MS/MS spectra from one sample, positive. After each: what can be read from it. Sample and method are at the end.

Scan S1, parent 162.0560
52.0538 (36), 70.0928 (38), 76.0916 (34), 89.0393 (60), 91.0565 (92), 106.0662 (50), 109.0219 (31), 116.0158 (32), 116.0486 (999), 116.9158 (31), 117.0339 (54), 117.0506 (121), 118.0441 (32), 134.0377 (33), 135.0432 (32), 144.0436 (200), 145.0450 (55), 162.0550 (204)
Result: Ion C9H8NO2+, likely [M+H]+ of C9H7NO2; structure open. Eluted at 175 s.
Peak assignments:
  89.0393 = C7H5+ (loss of C2H3NO2)
  106.0662 = C7H8N+ (loss of C2O2)
  116.0486 = C8H6N+ (loss of CH2O2)
  117.0339 = C8H5O+ (loss of CH3NO)
  144.0436 = C9H6NO+ (loss of H2O)
  162.0550 = C9H8NO2+ (precursor)
Structure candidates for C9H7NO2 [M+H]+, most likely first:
  2,8-Quinolinediol, O=c1ccc2cccc(O)c2[nH]1 (0.27)
  3-hydroxy-1H-quinolin-2-one, O=c1[nH]c2ccccc2cc1O (0.08)
  2,4-Quinolinediol, Oc1cc(O)c2ccccc2n1 (0.05)
  not listed (0.60)

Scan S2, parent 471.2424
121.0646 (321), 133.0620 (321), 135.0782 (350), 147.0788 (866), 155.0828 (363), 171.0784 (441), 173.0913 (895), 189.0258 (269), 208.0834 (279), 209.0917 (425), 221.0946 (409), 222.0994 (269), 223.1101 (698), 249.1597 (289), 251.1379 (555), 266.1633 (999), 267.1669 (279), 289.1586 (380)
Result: Composition C27H35O7+; not identified further. Eluted at 328 s.
Peak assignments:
  121.0646 = C8H9O+
  135.0782 = C9H11O+
  147.0788 = C10H11O+
  171.0784 = C12H11O+
  221.0946 = C16H13O+
  223.1101 = C16H15O+
  289.1586 = C21H21O+
Structure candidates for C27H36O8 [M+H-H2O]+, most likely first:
  Prednicarbate, CCOC(=O)OC1(C(=O)COC(=O)CC)CCC2C3CCC4=CC(=O)C=CC4(C)C3C(O)CC21C (0.30)
  not listed (0.70)

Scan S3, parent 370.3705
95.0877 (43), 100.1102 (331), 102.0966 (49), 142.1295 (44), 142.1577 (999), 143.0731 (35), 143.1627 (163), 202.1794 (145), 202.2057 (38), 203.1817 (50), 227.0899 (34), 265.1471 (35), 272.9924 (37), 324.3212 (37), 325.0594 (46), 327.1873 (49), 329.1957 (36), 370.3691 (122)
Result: Ion C23H48NO2+, likely [M+H]+ of C23H47NO2; structure open. Eluted at 358 s.
Peak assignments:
  100.1102 = C6H14N+
  142.1577 = C9H20N+
  202.1794 = C11H24NO2+
  370.3691 = C23H48NO2+ (precursor)
Structure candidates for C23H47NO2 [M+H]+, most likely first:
  CCCCCCCCCCCCOC(=O)CCN(CCCC)CCCC (in silico) (0.15)
  not listed (0.85)

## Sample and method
Instrument: maXis
Preparation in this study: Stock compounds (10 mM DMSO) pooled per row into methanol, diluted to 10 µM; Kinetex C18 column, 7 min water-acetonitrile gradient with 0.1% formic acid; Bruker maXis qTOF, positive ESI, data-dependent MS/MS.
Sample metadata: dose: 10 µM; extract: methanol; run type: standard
Study: NIH Pharmacologically Active Library
